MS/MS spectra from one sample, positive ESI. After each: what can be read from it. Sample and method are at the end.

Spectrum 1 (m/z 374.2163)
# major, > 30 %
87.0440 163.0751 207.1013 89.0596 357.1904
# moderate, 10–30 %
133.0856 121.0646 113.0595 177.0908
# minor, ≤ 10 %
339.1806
C18H32NO7+; most likely C18H28O7 as [M+NH4]+. No structure assigned. Observed at 2.8 min.
Peak formulas, by exact mass: m/z 357.1904 C18H29O7+ loss of NH3; m/z 339.1806 C18H27O6+ loss of H2O + NH3; m/z 177.0908 C11H13O2+; m/z 163.0751 C10H11O2+; m/z 133.0856 C6H13O3+; m/z 121.0646 C8H9O+; m/z 113.0595 C6H9O2+; m/z 89.0596 C4H9O2+; m/z 87.0440 C4H7O2+
Ranked candidates for C18H28O7 [M+NH4]+: 0.09 CC(=O)c1ccc(OCCOCCOCCOCCOCCO)cc1 (in silico); 0.04 c1ccc2c(c1)OCCOCCOCCOCCOCCOCCO2; 0.87 other

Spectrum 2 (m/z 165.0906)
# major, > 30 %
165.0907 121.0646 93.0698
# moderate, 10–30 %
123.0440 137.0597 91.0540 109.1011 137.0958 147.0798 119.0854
The ion is C10H13O2+. May be an in-source fragment. Observed at 2.8 min.
Peak formulas, by exact mass: m/z 165.0907 C10H13O2+ (precursor); m/z 147.0798 C10H11O+ loss of H2O; m/z 137.0958 C9H13O+ loss of CO; m/z 137.0597 C8H9O2+ loss of C2H4; m/z 123.0440 C7H7O2+ loss of C3H6; m/z 121.0646 C8H9O+ loss of C2H4O; m/z 119.0854 C9H11+ loss of CH2O2; m/z 109.1011 C8H13+ loss of C2O2; m/z 93.0698 C7H9+ loss of C3H4O2; m/z 91.0540 C7H7+ loss of C3H6O2

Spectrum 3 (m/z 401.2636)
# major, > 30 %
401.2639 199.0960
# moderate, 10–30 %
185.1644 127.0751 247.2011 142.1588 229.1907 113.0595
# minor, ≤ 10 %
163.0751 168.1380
C20H37N2O6+; most likely C20H36N2O6 as [M+H]+. No structure assigned. Observed at 2.8 min.
Peak formulas, by exact mass: m/z 401.2639 C20H37N2O6+ (precursor); m/z 247.2011 C12H27N2O3+; m/z 229.1907 C12H25N2O2+; m/z 199.0960 C10H15O4+; m/z 185.1644 C10H21N2O+; m/z 168.1380 C10H18NO+; m/z 163.0751 C10H11O2+; m/z 142.1588 C9H20N+; m/z 127.0751 C7H11O2+; m/z 113.0595 C6H9O2+

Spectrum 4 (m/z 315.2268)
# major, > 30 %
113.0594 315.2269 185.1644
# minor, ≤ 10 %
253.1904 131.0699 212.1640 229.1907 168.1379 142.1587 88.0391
C16H31N2O4+; most likely C16H30N2O4 as [M+H]+. No structure assigned. Observed at 2.9 min.
Peak formulas, by exact mass: m/z 315.2269 C16H31N2O4+ (precursor); m/z 253.1904 C14H25N2O2+ loss of C2H6O2; m/z 212.1640 C12H22NO2+; m/z 185.1644 C10H21N2O+; m/z 131.0699 C6H11O3+; m/z 113.0594 C6H9O2+

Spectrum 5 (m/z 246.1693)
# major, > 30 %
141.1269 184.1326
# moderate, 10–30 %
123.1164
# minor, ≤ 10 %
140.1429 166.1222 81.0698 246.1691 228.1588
The ion is C12H24NO4+. Observed at 2.9 min.
Peak formulas, by exact mass: m/z 246.1691 C12H24NO4+ (precursor); m/z 184.1326 C10H18NO2+ loss of C2H6O2; m/z 166.1222 C10H16NO+ loss of C2H8O3; m/z 141.1269 C9H17O+; m/z 140.1429 C9H18N+; m/z 123.1164 C9H15+

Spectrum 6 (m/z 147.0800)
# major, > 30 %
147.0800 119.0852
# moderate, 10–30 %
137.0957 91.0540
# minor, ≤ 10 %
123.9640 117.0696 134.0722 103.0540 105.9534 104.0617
The ion is C10H11O+. Class: Benzene and substituted derivatives. Observed at 2.9 min.
Peak formulas, by exact mass: m/z 147.0800 C10H11O+ (precursor); m/z 119.0852 C9H11+ loss of CO; m/z 117.0696 C9H9+ loss of CH2O; m/z 91.0540 C7H7+ loss of C3H4O

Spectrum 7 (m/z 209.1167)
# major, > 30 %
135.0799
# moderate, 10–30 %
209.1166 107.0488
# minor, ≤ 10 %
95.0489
The ion is C12H17O3+. Observed at 2.9 min.
Peak formulas, by exact mass: m/z 209.1166 C12H17O3+ (precursor); m/z 135.0799 C9H11O+ loss of C3H6O2; m/z 107.0488 C7H7O+

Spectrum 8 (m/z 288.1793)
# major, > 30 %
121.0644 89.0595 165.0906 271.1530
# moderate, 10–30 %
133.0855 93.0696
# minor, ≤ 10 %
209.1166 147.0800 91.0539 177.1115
The ion is C14H26NO5+. Class: Phenol ethers. Observed at 2.9 min.
Peak formulas, by exact mass: m/z 271.1530 C14H23O5+ loss of NH3; m/z 209.1166 C12H17O3+ loss of C2H9NO2; m/z 147.0800 C10H11O+; m/z 133.0855 C6H13O3+; m/z 121.0644 C8H9O+; m/z 93.0696 C7H9+; m/z 89.0595 C4H9O2+

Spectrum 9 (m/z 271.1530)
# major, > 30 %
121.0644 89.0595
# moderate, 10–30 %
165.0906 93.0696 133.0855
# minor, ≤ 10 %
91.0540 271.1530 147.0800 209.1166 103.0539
The ion is C14H23O5+. Class: Phenol ethers. Co-elutes with scan 8, which gives this ion as a fragment: possibly formed in the source. Observed at 2.9 min.
Peak formulas, by exact mass: m/z 271.1530 C14H23O5+ (precursor); m/z 209.1166 C12H17O3+ loss of C2H6O2; m/z 165.0906 C10H13O2+; m/z 147.0800 C10H11O+; m/z 133.0855 C6H13O3+; m/z 121.0644 C8H9O+; m/z 93.0696 C7H9+; m/z 91.0540 C7H7+; m/z 89.0595 C4H9O2+

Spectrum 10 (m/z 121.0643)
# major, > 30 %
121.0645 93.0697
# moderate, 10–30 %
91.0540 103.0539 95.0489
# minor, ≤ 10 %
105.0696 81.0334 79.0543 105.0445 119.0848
The ion is C8H9O+. Co-elutes with scan 8, which gives this ion as a fragment: possibly formed in the source. Observed at 2.9 min.
Peak formulas, by exact mass: m/z 121.0645 C8H9O+ (precursor); m/z 103.0539 C8H7+ loss of H2O; m/z 95.0489 C6H7O+ loss of C2H2; m/z 93.0697 C7H9+ loss of CO; m/z 91.0540 C7H7+ loss of CH2O; m/z 81.0334 C5H5O+ loss of C3H4; m/z 79.0543 C6H7+ loss of C2H2O

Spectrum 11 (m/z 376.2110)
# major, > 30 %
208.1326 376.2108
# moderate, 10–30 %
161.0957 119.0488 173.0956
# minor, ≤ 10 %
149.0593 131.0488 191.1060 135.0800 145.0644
Ion formula probably C21H30NO5+. Observed at 2.9 min.
Peak formulas, by exact mass: m/z 376.2108 C21H30NO5+ (precursor); m/z 208.1326 C12H18NO2+; m/z 191.1060 C12H15O2+; m/z 173.0956 C12H13O+; m/z 161.0957 C11H13O+; m/z 149.0593 C9H9O2+; m/z 135.0800 C9H11O+; m/z 131.0488 C9H7O+; m/z 119.0488 C8H7O+

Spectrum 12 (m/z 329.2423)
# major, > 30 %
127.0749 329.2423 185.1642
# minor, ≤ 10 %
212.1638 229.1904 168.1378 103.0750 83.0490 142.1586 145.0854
Ion formula probably C17H33N2O4+. Observed at 2.9 min.
Peak formulas, by exact mass: m/z 329.2423 C17H33N2O4+ (precursor); m/z 229.1904 C12H25N2O2+; m/z 212.1638 C12H22NO2+; m/z 185.1642 C10H21N2O+; m/z 127.0749 C7H11O2+

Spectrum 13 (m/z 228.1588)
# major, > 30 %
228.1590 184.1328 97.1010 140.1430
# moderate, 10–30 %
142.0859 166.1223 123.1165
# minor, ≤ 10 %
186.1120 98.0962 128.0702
The ion is C12H22NO3+. Observed at 3.0 min.
Peak formulas, by exact mass: m/z 228.1590 C12H22NO3+ (precursor); m/z 186.1120 C9H16NO3+ loss of C3H6; m/z 184.1328 C10H18NO2+ loss of C2H4O; m/z 166.1223 C10H16NO+ loss of C2H6O2; m/z 142.0859 C7H12NO2+ loss of C5H10O; m/z 140.1430 C9H18N+ loss of C3H4O3; m/z 128.0702 C6H10NO2+; m/z 123.1165 C9H15+; m/z 98.0962 C6H12N+; m/z 97.1010 C7H13+

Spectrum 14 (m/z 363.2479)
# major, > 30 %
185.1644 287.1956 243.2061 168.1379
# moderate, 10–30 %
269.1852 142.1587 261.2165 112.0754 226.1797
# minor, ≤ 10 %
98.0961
C17H35N2O6+; most likely C17H34N2O6 as [M+H]+. No structure assigned. Observed at 3.0 min.
Peak formulas, by exact mass: m/z 287.1956 C14H27N2O4+ loss of C3H8O2; m/z 269.1852 C14H25N2O3+ loss of C3H10O3; m/z 261.2165 C13H29N2O3+; m/z 243.2061 C13H27N2O2+; m/z 226.1797 C13H24NO2+; m/z 185.1644 C10H21N2O+; m/z 168.1379 C10H18NO+; m/z 142.1587 C9H20N+; m/z 112.0754 C6H10NO+; m/z 98.0961 C6H12N+
Ranked candidates for C17H34N2O6 [M+H]+: 0.15 O=C(NCCCCCCCCCNC(=O)OCCCO)OCCCO (in silico); 0.85 other

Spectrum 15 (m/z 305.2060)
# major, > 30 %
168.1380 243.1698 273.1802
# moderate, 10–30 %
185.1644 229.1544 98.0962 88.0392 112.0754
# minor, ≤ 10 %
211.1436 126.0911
C14H29N2O5+; most likely C14H28N2O5 as [M+H]+. No structure assigned. Class: Carboxylic acids and derivatives. Observed at 3.1 min.
Peak formulas, by exact mass: m/z 273.1802 C13H25N2O4+ loss of CH4O; m/z 243.1698 C12H23N2O3+ loss of C2H6O2; m/z 229.1544 C11H21N2O3+ loss of C3H8O2; m/z 211.1436 C11H19N2O2+ loss of C3H10O3; m/z 185.1644 C10H21N2O+; m/z 168.1380 C10H18NO+; m/z 126.0911 C7H12NO+; m/z 112.0754 C6H10NO+; m/z 98.0962 C6H12N+; m/z 88.0392 C3H6NO2+

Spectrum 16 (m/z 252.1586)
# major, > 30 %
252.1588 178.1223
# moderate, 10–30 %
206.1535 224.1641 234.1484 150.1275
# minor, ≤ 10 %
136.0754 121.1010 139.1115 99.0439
The ion is C14H22NO3+. Observed at 3.1 min.
Peak formulas, by exact mass: m/z 252.1588 C14H22NO3+ (precursor); m/z 234.1484 C14H20NO2+ loss of H2O; m/z 224.1641 C13H22NO2+ loss of CO; m/z 206.1535 C13H20NO+ loss of CH2O2; m/z 178.1223 C11H16NO+ loss of C3H6O2; m/z 150.1275 C10H16N+; m/z 136.0754 C8H10NO+; m/z 121.1010 C9H13+
Ranked candidates for C14H21NO3 [M+H]+: 0.19 CC1(CO)N=C2C(OC1=O)C1CCC2(C)C1(C)C; 0.08 CC(O)C1N=C2C(OC1=O)C1CCC2(C)C1(C)C; 0.06 CC(O)C1N=C2C3CCC(C)(C2OC1=O)C3(C)C; 0.67 other

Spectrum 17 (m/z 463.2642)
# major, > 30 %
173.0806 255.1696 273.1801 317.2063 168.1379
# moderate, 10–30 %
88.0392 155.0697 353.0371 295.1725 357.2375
C21H39N2O9+; most likely C21H38N2O9 as [M+H]+. No structure assigned. Observed at 3.1 min.
Peak formulas, by exact mass: m/z 357.2375 C18H33N2O5+; m/z 317.2063 C15H29N2O5+; m/z 273.1801 C13H25N2O4+; m/z 255.1696 C13H23N2O3+; m/z 173.0806 C8H13O4+; m/z 168.1379 C10H18NO+; m/z 155.0697 C8H11O3+; m/z 88.0392 C3H6NO2+

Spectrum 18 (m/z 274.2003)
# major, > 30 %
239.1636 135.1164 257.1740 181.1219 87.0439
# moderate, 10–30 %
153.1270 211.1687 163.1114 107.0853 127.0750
The ion is C14H28NO4+. Observed at 3.1 min.
Peak formulas, by exact mass: m/z 257.1740 C14H25O4+ loss of NH3; m/z 239.1636 C14H23O3+ loss of H2O + NH3; m/z 211.1687 C13H23O2+ loss of CH5NO2; m/z 181.1219 C11H17O2+ loss of C3H11NO2; m/z 163.1114 C11H15O+; m/z 153.1270 C10H17O+; m/z 135.1164 C10H15+; m/z 127.0750 C7H11O2+; m/z 107.0853 C8H11+; m/z 87.0439 C4H7O2+

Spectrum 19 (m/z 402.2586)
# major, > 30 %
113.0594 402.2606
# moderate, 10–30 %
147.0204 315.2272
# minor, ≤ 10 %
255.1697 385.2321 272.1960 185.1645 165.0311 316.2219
The ion is C19H36N3O6+. Observed at 3.1 min.
Peak formulas, by exact mass: m/z 402.2606 C19H36N3O6+ (precursor); m/z 385.2321 C19H33N2O6+ loss of NH3; m/z 315.2272 C16H31N2O4+ loss of C3H5NO2; m/z 272.1960 C13H26N3O3+; m/z 255.1697 C13H23N2O3+; m/z 185.1645 C10H21N2O+; m/z 113.0594 C6H9O2+

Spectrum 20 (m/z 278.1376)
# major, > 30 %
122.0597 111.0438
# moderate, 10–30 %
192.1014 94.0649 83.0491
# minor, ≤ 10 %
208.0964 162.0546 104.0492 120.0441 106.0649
The ion is C15H20NO4+. Observed at 3.2 min.
Peak formulas, by exact mass: m/z 208.0964 C11H14NO3+ loss of C4H6O; m/z 192.1014 C11H14NO2+ loss of C4H6O2; m/z 162.0546 C9H8NO2+; m/z 122.0597 C7H8NO+; m/z 120.0441 C7H6NO+; m/z 111.0438 C6H7O2+; m/z 106.0649 C7H8N+; m/z 104.0492 C7H6N+; m/z 94.0649 C6H8N+; m/z 83.0491 C5H7O+

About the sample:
Species: Homo sapiens
Mass spectrometer: Q Exactive
Material: tooth powder
Extract: methanol-water (1:1)
Method: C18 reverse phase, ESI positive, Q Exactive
Clinical group: no disease reported
Data set: phase2 1000 teeth
